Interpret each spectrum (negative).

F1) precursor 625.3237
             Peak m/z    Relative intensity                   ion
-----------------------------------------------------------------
              57.0346                    24              C3H5O-
              59.0138                     7             C2H3O2-
              99.0451                    15             C5H7O2-
             101.0245                     6             C4H5O3-
             125.0245                    14             C6H5O3-
             319.2281                   100           C20H31O3-
             333.2436                     4           C21H33O3-
             625.3264                    14 C32H49O12- (precursor)
Call: C32H49O12-; most likely C32H50O12 as [M-H]-. No structure assigned. Class: Prenol lipids. Collision energy 27.5.
Candidates for C32H50O12 [M-H]-, with the chance of each: CC(O)(CC(=O)O)CC(=O)OCC1OC(OC(=O)C2(C)CCCC3(C)C4CCC5CC4(CCC23)CC5(C)O)C(O)C(O)C1O (in silico): 0.12 | none of these: 0.88

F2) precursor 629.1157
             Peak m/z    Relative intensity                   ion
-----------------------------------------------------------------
              55.0190                     5              C3H3O-
              57.0346                    28              C3H5O-
              59.0138                     4             C2H3O2-
              83.0139                    14             C4H3O2-
              85.0295                   100             C4H5O2-
              91.0189                     7
              93.0345                    43              C6H5O-
             108.0218                    14            C6H4O2-•
             111.0088                    29             C5H3O3-
             121.0288                     4             C7H5O2-
             123.0453                    27             C7H7O2-
             129.0194                    58             C5H5O4-
             137.0245                    26             C7H5O3-
             147.0301                     5             C5H7O5-
             152.0117                    27            C7H4O4-•
             167.0350                    63             C8H7O4-
             173.0091                     5             C6H5O6-
             177.0556                    21            C10H9O3-
             205.0511                    12            C11H9O4-
             235.0611                    14           C12H11O5-
             249.0403                     7            C12H9O6-
             297.0620                     6           C13H13O8-
             341.0511                     9          C14H13O10-
             509.0937                     5          C22H21O14-
Call: C29H25O16-; most likely C29H26O16 as [M-H]-. No structure assigned. Collision energy 27.5.

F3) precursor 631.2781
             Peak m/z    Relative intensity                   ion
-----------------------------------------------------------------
             110.0610                    16             C6H8NO-
             120.0818                    65             C8H10N-
             122.0611                   100             C7H8NO-
             174.0557                    11           C10H8NO2-
             236.0949                    13         C15H12N2O-•
             251.1189                    51          C16H15N2O-
             263.0826                    12         C16H11N2O2-
             263.1188                    12          C17H15N2O-
             264.0901                    14        C16H12N2O2-•
             265.1348                    12          C17H17N2O-
             276.0910                    14        C17H12N2O2-•
             277.0983                    52         C17H13N2O2-
             278.1059                    23        C17H14N2O2-•
             279.1122                    12
             291.1137                    52         C18H15N2O2-
             292.1220                    65        C18H16N2O2-•
             293.1293                    55         C18H17N2O2-
             324.1128                    15          C21H14N3O-
             335.1046                    16         C19H15N2O4-
             336.1123                    20        C19H16N2O4-•
             337.1196                    14         C19H17N2O4-
             372.1727                    18
             414.1822                    21         C25H24N3O3-
             418.1780                    11
             432.1935                    12
             459.1805                    11           C28H27O6-
             476.1833                    30
             477.1885                    16        C26H27N3O6-•
             490.1976                    12         C27H28N3O6-
             508.2095                    76
             537.2527                    20
             555.2622                    22
             581.2412                    15 C33H33N4O6- (CH6O2 lost)
             599.2522                    93 C33H35N4O7- (CH4O lost)
             613.2692                    14
             631.2786                    63 C34H39N4O8- (precursor)
Call: C34H39N4O8-; most likely C34H40N4O8 as [M-H]-. No structure assigned. Class: Tetrapyrroles and derivatives. Collision energy 27.5.
Candidates for C34H40N4O8 [M-H]-, with the chance of each: C=CC1=C(C)C(Cc2[nH]c(C3c4[nH]c(CC5NC(=O)C(C)=C5CCO)c(C)c4C(=O)C3C(=O)OC)c(CCC(=O)O)c2C)NC1=O: 0.08 | C=CC1=C(C)C(C(O)c2[nH]c(C3c4[nH]c(CC5NC(=O)C(C)=C5CC)c(C)c4C(=O)C3C(=O)OC)c(CCC(=O)O)c2C)NC1=O (in silico): 0.03 | none of these: 0.89

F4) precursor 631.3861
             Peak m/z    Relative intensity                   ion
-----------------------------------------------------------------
              55.0188                     3              C3H3O-
              57.0345                     8              C3H5O-
              59.0139                     4             C2H3O2-
              71.0138                     7             C3H3O2-
              72.9930                     4              C2HO3-
              75.0087                    31             C2H3O3-
              83.0138                     2             C4H3O2-
              85.0295                    37             C4H5O2-
              87.0088                     3             C3H3O3-
              95.0138                     3             C5H3O2-
              99.0087                     3             C4H3O3-
             113.0245                    23             C5H5O3-
             116.0115                     4
             157.0145                     2             C6H5O5-
             391.3020                     4
             407.3327                     4
             631.3860                   100 C36H55O9- (precursor)
Call: C36H56O9, seen as [M-H]-. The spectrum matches Calenduloside E, CC1(C)CCC2(C(=O)O)CCC3(C)C(=CCC4C5(C)CCC(OC6OC(C(=O)O)C(O)C(O)C6O)C(C)(C)C5CCC43C)C2C1 (MSI level 2). A positional isomer or stereoisomer could give the same spectrum. Belongs to Lipids and lipid-like molecules / Prenol lipids. Collision energy 27.5.

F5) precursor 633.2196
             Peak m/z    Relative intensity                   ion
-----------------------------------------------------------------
              59.0139                    13             C2H3O2-
              71.0137                     5             C3H3O2-
             111.0451                     5             C6H7O2-
             121.0295                   100             C7H5O2-
             385.1655                    27           C22H25O6-
Call: Best formula C31H38O14 as [M-H]-; not identified further. Collision energy 27.5.

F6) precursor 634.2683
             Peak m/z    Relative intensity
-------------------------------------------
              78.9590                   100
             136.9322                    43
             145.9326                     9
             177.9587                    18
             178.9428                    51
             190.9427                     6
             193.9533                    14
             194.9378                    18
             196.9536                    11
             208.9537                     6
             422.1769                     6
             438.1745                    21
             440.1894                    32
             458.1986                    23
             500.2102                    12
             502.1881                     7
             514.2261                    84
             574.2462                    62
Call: No annotation. Collision energy 27.5.

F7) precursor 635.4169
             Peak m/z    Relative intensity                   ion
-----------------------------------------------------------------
              55.0188                     3              C3H3O-
              57.0345                     8              C3H5O-
              59.0139                     6             C2H3O2-
              71.0138                     5             C3H3O2-
              72.9930                     3              C2HO3-
              75.0087                    32             C2H3O3-
              83.0137                     3             C4H3O2-
              85.0294                    29             C4H5O2-
              87.0087                     2             C3H3O3-
              95.0138                     3             C5H3O2-
              99.0087                     2             C4H3O3-
             112.0166                     2
             113.0244                    12             C5H5O3-
             591.3736                     2
             635.4173                   100 C36H59O9- (precursor)
Call: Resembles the [M-H]- spectrum of Calenduloside E (CC1(C)CCC2(C(=O)O)CCC3(C)C(=CCC4C5(C)CCC(OC6OC(C(=O)O)C(O)C(O)C6O)C(C)(C)C5CCC43C)C2C1, m/z 631.3852); the precursor differs by +H4. Formula C36H60O9, [M-H]-. Most simply four more hydrogens, position undetermined. Collision energy 27.5.

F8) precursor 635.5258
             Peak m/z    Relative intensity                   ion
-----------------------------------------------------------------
             279.2329                   100           C18H31O2-
             304.2363                     6
Call: Composition C39H71O6-; not identified further. Class: Glycerolipids. Collision energy 27.5.

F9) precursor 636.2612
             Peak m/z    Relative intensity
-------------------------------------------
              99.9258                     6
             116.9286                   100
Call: No annotation. Collision energy 27.5.

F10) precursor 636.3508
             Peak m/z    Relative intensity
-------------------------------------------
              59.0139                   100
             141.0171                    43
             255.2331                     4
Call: Unknown. Collision energy 27.5.

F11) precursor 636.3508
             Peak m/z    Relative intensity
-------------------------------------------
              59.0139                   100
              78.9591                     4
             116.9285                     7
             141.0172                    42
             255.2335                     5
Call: No annotation. Collision energy 27.5.

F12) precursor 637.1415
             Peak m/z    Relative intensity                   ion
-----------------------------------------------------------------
              55.0188                     5              C3H3O-
              57.0346                    17              C3H5O-
              59.0139                     8             C2H3O2-
              81.0347                     7              C5H5O-
              83.0140                    15             C4H3O2-
              84.0218                     4
              85.0296                   100             C4H5O2-
              99.0452                    10             C5H7O2-
             111.0088                    23             C5H3O3-
             121.0295                    37             C7H5O2-
             123.0087                     7
             127.0399                    21             C6H7O3-
             129.0195                    24             C5H5O4-
             137.0245                     4             C7H5O3-
             138.0323                     9
             139.0036                     8
             147.0300                     5             C5H7O5-
             147.0453                     4             C9H7O2-
             149.0245                    47             C8H5O3-
             153.0558                    24             C8H9O3-
             164.0478                    27            C9H8O3-•
             171.0294                     8             C7H7O5-
             175.0037                     4
             182.0222                    10            C8H6O5-•
             190.0279                    12           C10H6O4-•
             197.0457                    39             C9H9O5-
             205.0509                    15            C11H9O4-
             208.0375                    11           C10H8O5-•
             222.0533                     6
             223.0614                    45           C11H11O5-
             237.0765                     5           C12H13O5-
             265.0721                    18           C13H13O6-
             268.0383                     7
             283.0606                     7           C16H11O5-
             291.0877                     5           C15H15O6-
             327.0728                     5           C14H15O9-
Call: C28H29O17-; most likely C28H30O17 as [M-H]-. No structure assigned. Collision energy 27.5.

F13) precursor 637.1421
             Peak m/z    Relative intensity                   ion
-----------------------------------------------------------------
              55.0189                     8              C3H3O-
              57.0346                    19              C3H5O-
              59.0139                    19             C2H3O2-
              82.9541                    15
              83.0138                    24             C4H3O2-
              85.0295                   100             C4H5O2-
              88.9881                     5              C2HO4-
              99.0452                     5             C5H7O2-
             111.0088                    58             C5H3O3-
             121.0294                    26             C7H5O2-
             123.0090                     4
             127.0402                     7             C6H7O3-
             129.0193                    31             C5H5O4-
             138.0321                     5
             139.0038                     9
             149.0244                    23             C8H5O3-
             153.0558                    16             C8H9O3-
             164.0479                    11            C9H8O3-•
             173.0091                     5             C6H5O6-
             182.0221                     9
             197.0457                    29             C9H9O5-
             208.0378                     6
             222.0535                     5
             223.0614                    18           C11H11O5-
             233.0302                    14             C8H9O8-
             237.0769                    10           C12H13O5-
             265.0720                    13           C13H13O6-
             269.0457                     6            C15H9O5-
             309.0620                     5           C14H13O8-
             327.0718                     4           C14H15O9-
             431.0832                     5          C17H19O13-
Call: C28H29O17-; most likely C28H30O17 as [M-H]-. No structure assigned. Collision energy 27.5.

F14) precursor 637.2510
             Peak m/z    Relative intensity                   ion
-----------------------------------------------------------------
              57.0345                    44              C3H5O-
              59.0139                    29             C2H3O2-
              71.0138                    11             C3H3O2-
              73.0294                    33             C3H5O2-
              83.0138                     9             C4H3O2-
              85.0295                    17             C4H5O2-
              99.0451                    27             C5H7O2-
             101.0244                    18             C4H5O3-
             111.0089                     8             C5H3O3-
             113.0245                     5             C5H5O3-
             121.0294                     7             C7H5O2-
             125.0243                    22             C6H5O3-
             129.0191                     5             C5H5O4-
             149.0247                     8             C8H5O3-
             153.0557                     5             C8H9O3-
             161.0456                     6             C6H9O5-
             164.0482                     5
             197.0459                    14             C9H9O5-
             213.1288                    10            C15H17O-
             223.0616                     7           C11H11O5-
             243.1753                    10            C17H23O-
             257.1187                    10           C16H17O3-
             269.1549                     8           C18H21O2-
             287.1668                     5
             301.1808                     7           C19H25O3-
             305.0884                    11           C12H17O9-
             313.1446                     6           C19H21O4-
             331.1558                   100           C19H23O5-
             331.1917                    12           C20H27O4-
             345.1716                    20           C20H25O5-
             373.1659                    36           C21H25O6-
             445.2454                     6
             593.2747                     5
             637.2501                    15 C31H41O14- (precursor)
Call: Composition C31H41O14-; not identified further. Collision energy 27.5.

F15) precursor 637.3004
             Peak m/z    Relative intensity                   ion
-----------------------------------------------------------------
              59.0139                    34             C2H3O2-
              71.0138                    35             C3H3O2-
              73.0293                     4             C3H5O2-
              78.9590                    13              CClO2-
              83.0139                    11             C4H3O2-
              85.0294                    19             C4H5O2-
              87.0088                    37             C3H3O3-
              89.0245                    27             C3H5O3-
             101.0244                    19             C4H5O3-
             113.0245                    28             C5H5O3-
             119.0348                     7             C4H7O4-
             131.0343                     4             C5H7O4-
             152.9960                     6           C4H6ClO4-
             161.0452                     7             C6H9O5-
             179.0561                    14            C6H11O6-
             197.0461                     4             C9H9O5-
             277.2175                   100           C18H29O2-
             279.2341                     4
             291.2345                    22
             319.2283                    18           C20H31O3-
             323.0985                    41          C12H19O10-
             341.1086                    63
             475.2476                    16         C24H40ClO7-
             601.3250                    47
             637.3020                    54 C30H50ClO12- (precursor)
Call: C30H50ClO12-; most likely C30H50O12 as [M+Cl]-. No structure assigned. Collision energy 27.5.
Candidates for C30H50O12 [M+Cl]-, with the chance of each: CCC=CCC=CCC=CCCCCCCCC(=O)OCC1OC(OC2(CO)OC(CO)C(O)C2O)C(O)C(O)C1O: 0.18 | CCC=CCC=CCC=CCCCCCCCC(=O)OCC1(OC2OC(CO)C(O)C(O)C2O)OC(CO)C(O)C1O: 0.03 | CCC=CCC=CCC=CCCCCCCCC(=O)OCC1OC(OC2OC(CO)C(O)C(O)C2O)C(O)C(O)C1O (in silico): 0.03 | none of these: 0.76

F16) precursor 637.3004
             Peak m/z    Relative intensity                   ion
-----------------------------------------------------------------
              57.0345                     9              C3H5O-
              59.0137                    52             C2H3O2-
              71.0139                    55             C3H3O2-
              78.9589                    17              CClO2-
              85.0295                     9             C4H5O2-
              89.0245                    73             C3H5O3-
             101.0241                    14             C4H5O3-
             113.0244                    17             C5H5O3-
             119.0346                    13             C4H7O4-
             153.9295                     7
             179.0560                    13            C6H11O6-
             215.0336                    10
             239.1649                    14           C14H23O3-
             277.2176                   100           C18H29O2-
             279.2330                     9           C18H31O2-
             291.2291                     9
             299.7215                     8
             323.0972                    29          C12H19O10-
             327.2184                    11           C18H31O5-
             341.1105                    81           C24H18Cl-
             601.3256                    63
             637.3007                    52 C30H50ClO12- (precursor)
Call: C30H50ClO12-; most likely C30H50O12 as [M+Cl]-. No structure assigned. Collision energy 27.5.
Candidates for C30H50O12 [M+Cl]-, with the chance of each: CCC=CCC=CCC=CCCCCCCCC(=O)OCC1OC(OC2(CO)OC(CO)C(O)C2O)C(O)C(O)C1O: 0.18 | CCC=CCC=CCC=CCCCCCCCC(=O)OCC1(OC2OC(CO)C(O)C(O)C2O)OC(CO)C(O)C1O: 0.03 | CCC=CCC=CCC=CCCCCCCCC(=O)OCC1OC(OC2OC(CO)C(O)C(O)C2O)C(O)C(O)C1O (in silico): 0.03 | none of these: 0.76

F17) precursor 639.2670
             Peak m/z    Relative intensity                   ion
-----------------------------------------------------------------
              57.0345                    17              C3H5O-
              59.0139                    13             C2H3O2-
              71.0138                     7             C3H3O2-
              73.0293                     5             C3H5O2-
              85.0295                     5             C4H5O2-
              89.0245                     7             C3H5O3-
              99.0451                    11             C5H7O2-
             101.0245                     7             C4H5O3-
             125.0243                     5             C6H5O3-
             161.0451                     9             C6H9O5-
             227.1445                    24            C16H19O-
             243.1754                     4            C17H23O-
             255.1388                    18           C17H19O2-
             271.1707                   100           C18H23O2-
             315.1597                     6           C19H23O4-
             323.0999                     5
             495.2247                     9          C25H35O10-
             537.2373                     4
             639.2674                    31 C31H43O14- (precursor)
Call: Tentative composition C31H43O14-. Collision energy 27.5.

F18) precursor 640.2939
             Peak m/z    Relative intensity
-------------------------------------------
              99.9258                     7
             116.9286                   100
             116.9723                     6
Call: Unassigned. Collision energy 27.5.

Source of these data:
Organism listed for the study: Glycine max
Acquired on: Q Exactive
Title: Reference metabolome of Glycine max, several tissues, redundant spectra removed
